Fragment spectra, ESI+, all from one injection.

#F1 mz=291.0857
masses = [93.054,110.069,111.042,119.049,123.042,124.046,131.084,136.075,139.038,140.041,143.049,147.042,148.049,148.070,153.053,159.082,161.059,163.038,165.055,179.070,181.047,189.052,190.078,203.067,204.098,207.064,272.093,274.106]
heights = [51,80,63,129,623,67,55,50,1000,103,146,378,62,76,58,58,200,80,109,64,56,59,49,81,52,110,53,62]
assignment = ["","","C6H7O2+ (loss of C9H8O4)","C8H7O+ (loss of C7H8O5)","C7H7O2+ (loss of C8H8O4)","","","","C7H7O3+ (loss of C8H8O3)","","C10H7O+ (loss of C5H8O5)","C9H7O2+ (loss of C6H8O4)","","","C8H9O3+ (loss of C7H6O3)","","C10H9O2+ (loss of C5H6O4)","C9H7O3+ (loss of C6H8O3)","C9H9O3+ (loss of C6H6O3)","C10H11O3+ (loss of C5H4O3)","","C11H9O3+ (loss of C4H6O3)","","","","C11H11O4+ (loss of C4H4O2)","",""]
Assignment: C15H14O6, [M+H]+: epicatechin or an isomer (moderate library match). Oc1cc(O)c2c(c1)OC(c1ccc(O)c(O)c1)C(O)C2 The spectrum does not separate it from 3`,4,4`,5,7-Pentahydroxyflavan (Oc1cc(O)c2c(c1)OC(c1ccc(O)c(O)c1)CC2O). (Phenylpropanoids and polyketides > Flavonoids). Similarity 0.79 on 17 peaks. RT 3.1 min.

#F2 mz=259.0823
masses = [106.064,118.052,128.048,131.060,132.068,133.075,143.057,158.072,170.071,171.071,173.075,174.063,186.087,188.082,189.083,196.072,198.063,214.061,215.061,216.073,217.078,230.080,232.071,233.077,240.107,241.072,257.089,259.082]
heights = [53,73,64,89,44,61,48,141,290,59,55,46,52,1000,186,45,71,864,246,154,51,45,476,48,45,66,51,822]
assignment = ["C7H8N+ (loss of C5H3N3O3)","","C9H6N+ (loss of C3H5N3O3)","C8H7N2+ (loss of C4H4N2O3)","","C8H9N2+ (loss of C4H2N2O3)","","","C10H8N3+ (loss of C2H3NO3)","","","","","C10H10N3O+ (loss of C2HNO2)","","","","C11H8N3O2+ (loss of CH3NO)","","","","","C11H10N3O3+ (loss of HCN)","","","C12H9N4O2+ (loss of H2O)","","C12H11N4O3+ (precursor)"]
Assignment: C12H11N4O3+; most likely C12H10N4O3 as [M+H]+. No structure assigned. Likely class: Pteridines and derivatives. (p = 0.94). RT 3.0 min.
Chance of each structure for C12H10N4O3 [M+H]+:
- 11-hydroxylumichrome, Cc1cc2nc3[nH]c(=O)[nH]c(=O)c3nc2cc1CO: 30%
- 8-(hydroxymethyl)-7-methyl-1H-benzo[g]pteridine-2,4-dione, Cc1cc2nc3c(=O)[nH]c(=O)nc-3[nH]c2cc1CO (in silico): 6%
- other: 64%

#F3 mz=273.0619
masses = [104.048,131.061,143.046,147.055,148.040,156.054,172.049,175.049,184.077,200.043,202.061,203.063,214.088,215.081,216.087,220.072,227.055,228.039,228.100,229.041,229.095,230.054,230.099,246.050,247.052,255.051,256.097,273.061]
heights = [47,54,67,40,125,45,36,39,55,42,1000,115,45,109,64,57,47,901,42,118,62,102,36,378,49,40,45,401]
assignment = ["C7H6N+ (loss of C5H3N3O4)","","","C8H7N2O+ (loss of C4H2N2O3)","C8H6NO2+ (loss of C4H3N3O2)","C9H6N3+ (loss of C3H3NO4)","","","","C10H6N3O2+ (loss of C2H3NO2)","C10H8N3O2+ (loss of C2HNO2)","","","","","","C11H7N4O2+ (loss of CH2O2)","C11H6N3O3+ (loss of CH3NO)","","","","C11H8N3O3+ (loss of HNCO)","","C11H8N3O4+ (loss of HCN)","","C12H7N4O3+ (loss of H2O)","","C12H9N4O4+ (precursor)"]
Assignment: C12H9N4O4+; most likely C12H8N4O4 as [M+H]+. No structure assigned. Likely class: Pteridines and derivatives. (p = 0.97). RT 3.1 min.
Chance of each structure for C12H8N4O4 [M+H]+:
- 10-methyl-2,4-dioxobenzo[g]pteridine-7-carboxylic acid, Cn1c2nc(=O)[nH]c(=O)c-2nc2cc(C(=O)O)ccc21: 25%
- 7-methyl-2,4-dioxo-1H-benzo[g]pteridine-8-carboxylic acid, Cc1cc2nc3c(=O)[nH]c(=O)[nH]c3nc2cc1C(=O)O: 18%
- 8-methyl-2,4-dioxo-1H-benzo[g]pteridine-7-carboxylic acid, Cc1cc2nc3[nH]c(=O)[nH]c(=O)c3nc2cc1C(=O)O: 11%
- 4-(2,6-dioxo-3,5-dihydropurin-8-yl)benzoic acid, O=C1NC(=O)C2N=C(c3ccc(C(=O)O)cc3)N=C2N1: 5%
- other: 41%

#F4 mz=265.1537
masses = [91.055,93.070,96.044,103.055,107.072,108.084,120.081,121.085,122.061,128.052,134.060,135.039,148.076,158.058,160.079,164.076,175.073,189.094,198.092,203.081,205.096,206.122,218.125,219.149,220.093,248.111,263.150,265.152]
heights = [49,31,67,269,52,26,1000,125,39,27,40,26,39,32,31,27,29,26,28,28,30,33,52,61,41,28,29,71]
assignment = ["C7H7+ (loss of C7H14N2O3)","","C5H6NO+ (loss of C9H15NO2)","C8H7+ (loss of C6H14N2O3)","","","C8H10N+ (loss of C6H11NO3)","","","","","","","","","","","","","","","","","C13H19N2O+ (loss of CH2O2)","","","",""]
Assignment: C14H21N2O3+; most likely C14H20N2O3 as [M+H]+. No structure assigned. Likely class: Carboxylic acids and derivatives. (p = 1.00). RT 1.6 min.
Chance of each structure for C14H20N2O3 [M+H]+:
- Phenylalanylvaline, CC(C)C(NC(=O)C(N)Cc1ccccc1)C(=O)O: 18%
- other: 82%

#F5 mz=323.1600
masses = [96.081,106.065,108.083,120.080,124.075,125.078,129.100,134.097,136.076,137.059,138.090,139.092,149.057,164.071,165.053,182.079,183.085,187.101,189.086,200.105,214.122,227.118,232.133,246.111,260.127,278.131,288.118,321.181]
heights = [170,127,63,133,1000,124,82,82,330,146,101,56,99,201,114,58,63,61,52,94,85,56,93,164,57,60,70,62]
assignment = ["C6H10N+","C7H8N+","","C8H10N+","C7H10NO+ (loss of C9H13NO4)","","","C9H12N+ (loss of C7H11NO5)","C8H10NO+ (loss of C8H13NO4)","C8H9O2+ (loss of C8H14N2O3)","C8H12NO+ (loss of C8H11NO4)","","","C9H10NO2+ (loss of C7H13NO3)","C9H9O3+ (loss of C7H14N2O2)","C9H12NO3+ (loss of C7H11NO2)","","","C7H13N2O4+ (loss of C9H10O)","C13H14NO+ (loss of C3H9NO4)","C14H16NO+ (loss of C2H7NO4)","C14H15N2O+ (loss of C2H8O4)","C14H18NO2+ (loss of C2H5NO3)","C14H16NO3+ (loss of C2H7NO2)","C15H18NO3+ (loss of CH5NO2)","","",""]
Assignment: Ion formula C16H23N2O5+; adduct and structure open. (p = 0.98). RT 3.2 min.

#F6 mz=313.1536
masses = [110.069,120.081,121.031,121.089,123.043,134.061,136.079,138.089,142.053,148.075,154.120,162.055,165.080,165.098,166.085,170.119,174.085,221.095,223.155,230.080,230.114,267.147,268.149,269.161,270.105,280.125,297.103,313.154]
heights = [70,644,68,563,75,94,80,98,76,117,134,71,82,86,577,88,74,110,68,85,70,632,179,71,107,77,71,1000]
assignment = ["","C8H10N+ (loss of C10H11NO3)","","C8H11N+•","C7H7O2+ (loss of C11H14N2O)","","","","C9H6N2+•","C9H10NO+ (loss of C9H11NO2)","","C9H8NO2+ (loss of C9H13NO)","","","C9H12NO2+ (loss of C9H9NO)","","","C16H13O+ (loss of C2H8N2O2)","","C13H12NO3+ (loss of C5H9N)","","C17H19N2O+ (loss of CH2O2)","","","","","","C18H21N2O3+ (precursor)"]
Assignment: C18H21N2O3+; most likely C18H20N2O3 as [M+H]+. No structure assigned. (p = 0.92). RT 3.2 min.

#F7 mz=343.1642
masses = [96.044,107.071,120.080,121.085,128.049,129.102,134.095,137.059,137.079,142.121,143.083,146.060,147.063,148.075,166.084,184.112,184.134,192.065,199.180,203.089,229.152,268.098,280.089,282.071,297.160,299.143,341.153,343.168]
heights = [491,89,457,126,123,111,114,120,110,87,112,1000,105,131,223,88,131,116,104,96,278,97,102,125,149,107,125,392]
assignment = ["C5H6NO+","","C8H10N+","","C9H6N+","C6H13N2O+","C9H12N+","C8H9O2+","C5H13O4+","C8H16NO+","","C9H8NO+ (loss of C10H15NO3)","","C9H10NO+ (loss of C10H13NO3)","","C13H14N+ (loss of C6H9NO4)","","C10H10NO3+ (loss of C9H13NO)","","","","","","","C18H21N2O2+ (loss of CH2O2)","","",""]
Assignment: C19H23N2O4+; most likely C19H22N2O4 as [M+H]+. No structure assigned. (p = 0.80). RT 3.5 min.

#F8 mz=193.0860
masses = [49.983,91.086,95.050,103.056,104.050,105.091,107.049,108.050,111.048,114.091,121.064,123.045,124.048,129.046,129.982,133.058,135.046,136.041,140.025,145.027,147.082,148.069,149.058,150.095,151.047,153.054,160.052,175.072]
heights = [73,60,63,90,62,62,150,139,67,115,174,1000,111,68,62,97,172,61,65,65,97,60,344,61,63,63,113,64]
assignment = ["","","C6H7O+ (loss of C5H6O2)","","","","C7H7O+ (loss of C4H6O2)","","","","C8H9O+ (loss of C3H4O2)","C7H7O2+ (loss of C4H6O)","","","","","","","","C9H5O2+ (loss of C2H8O)","","","","","","C8H9O3+ (loss of C3H4)","C10H8O2+•",""]
Assignment: Ion formula C11H13O3+; adduct and structure open. (p = 0.98). RT 3.7 min.

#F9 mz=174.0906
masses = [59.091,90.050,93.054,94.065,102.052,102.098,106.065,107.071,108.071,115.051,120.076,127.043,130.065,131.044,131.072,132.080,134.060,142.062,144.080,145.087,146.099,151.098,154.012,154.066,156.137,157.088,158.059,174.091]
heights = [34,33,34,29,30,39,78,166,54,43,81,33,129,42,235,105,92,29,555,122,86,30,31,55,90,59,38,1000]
assignment = ["","","","C6H8N+ (loss of C5H4O)","","","C7H8N+ (loss of C4H4O)","C7H9N+•","","","","","C9H8N+ (loss of C2H4O)","","C9H9N+•","C9H10N+ (loss of C2H2O)","C8H8NO+ (loss of C3H4)","","C10H10N+ (loss of CH2O)","C10H11N+•","","","","","","C11H11N+•","C10H8NO+ (loss of CH4)","C11H12NO+ (precursor)"]
Assignment: Ion formula C11H12NO+; adduct and structure open. (p = 0.99). RT 0.7 min.

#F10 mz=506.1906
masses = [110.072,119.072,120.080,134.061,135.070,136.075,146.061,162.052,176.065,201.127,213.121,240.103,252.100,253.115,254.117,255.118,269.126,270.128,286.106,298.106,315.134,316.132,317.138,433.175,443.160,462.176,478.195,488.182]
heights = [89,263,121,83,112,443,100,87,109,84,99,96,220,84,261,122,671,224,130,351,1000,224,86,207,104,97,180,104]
assignment = ["","C8H9N+•","C8H10N+","","","C8H10NO+","","","C5H10N3O4+","C14H17O+","C10H17N2O3+","","C16H14NO2+","","C16H16NO2+","","C16H17N2O2+","","C16H16NO4+","C17H16NO4+","","C21H18NO2+ (loss of C6H10N2O5)","","C25H25N2O5+ (loss of C2H3NO2)","C26H23N2O5+ (loss of CH5NO2)","","C26H28N3O6+ (loss of CO)","C27H26N3O6+ (loss of H2O)"]
Assignment: C27H28N3O7+; most likely C27H27N3O7 as [M+H]+. No structure assigned. Likely class: Carboxylic acids and derivatives. (p = 0.96). RT 3.1 min.
Chance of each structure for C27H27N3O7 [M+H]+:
- NC1Cc2ccc(O)c(c2)Oc2ccc(cc2)CC(C(=O)O)NC(=O)C(Cc2ccc(O)cc2)NC1=O (in silico): 14%
- NC1Cc2ccc(cc2)Oc2cc(ccc2O)CC(C(=O)O)N=C(O)C(Cc2ccc(O)cc2)N=C1O (in silico): 3%
- other: 83%

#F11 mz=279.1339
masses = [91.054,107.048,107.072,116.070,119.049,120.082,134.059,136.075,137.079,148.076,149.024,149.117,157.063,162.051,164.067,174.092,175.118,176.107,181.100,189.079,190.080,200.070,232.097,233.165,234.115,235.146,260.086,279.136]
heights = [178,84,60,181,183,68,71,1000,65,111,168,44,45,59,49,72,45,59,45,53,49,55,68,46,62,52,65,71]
assignment = ["C7H7+ (loss of C7H12N2O4)","C7H7O+ (loss of C7H12N2O3)","","C5H10NO2+ (loss of C9H9NO2)","C8H7O+ (loss of C6H12N2O3)","","C8H8NO+ (loss of C6H11NO3)","C8H10NO+ (loss of C6H9NO3)","","C9H10NO+ (loss of C5H9NO3)","C8H5O3+ (loss of C6H14N2O)","","","","","","","C11H14NO+ (loss of C3H5NO3)","","","","C12H10NO2+ (loss of C2H9NO2)","C13H14NO3+ (loss of CH5NO)","","","","",""]
Assignment: C14H19N2O4+; most likely C14H18N2O4 as [M+H]+. No structure assigned. Likely class: Carboxylic acids and derivatives. (p = 0.78). RT 0.8 min.

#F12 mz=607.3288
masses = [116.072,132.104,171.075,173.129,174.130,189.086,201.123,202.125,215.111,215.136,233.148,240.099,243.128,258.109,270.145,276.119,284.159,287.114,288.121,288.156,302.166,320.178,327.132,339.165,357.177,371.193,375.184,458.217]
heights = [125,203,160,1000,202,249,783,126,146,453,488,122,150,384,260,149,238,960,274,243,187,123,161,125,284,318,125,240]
assignment = ["","","C7H11N2O3+","C8H17N2O2+","","C7H13N2O4+","C9H17N2O3+","","","","C10H21N2O4+","","C6H19N4O6+","","","","C13H22N3O4+","C14H15N4O3+","","","C8H24N5O7+","","","","","C16H27N4O6+","",""]
Assignment: C25H47N6O11+; most likely C25H46N6O11 as [M+H]+. No structure assigned. Likely class: Carboxylic acids and derivatives. (p = 0.94). RT 3.5 min.

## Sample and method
Listed for the study as a whole: Homo sapiens, Rattus norvegicus
MS platform: maXis
Preparation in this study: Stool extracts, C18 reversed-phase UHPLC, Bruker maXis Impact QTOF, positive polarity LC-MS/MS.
This injection: material: stool; method: C18 RP-UHPLC, positive mode, Bruker maXis Impact
Data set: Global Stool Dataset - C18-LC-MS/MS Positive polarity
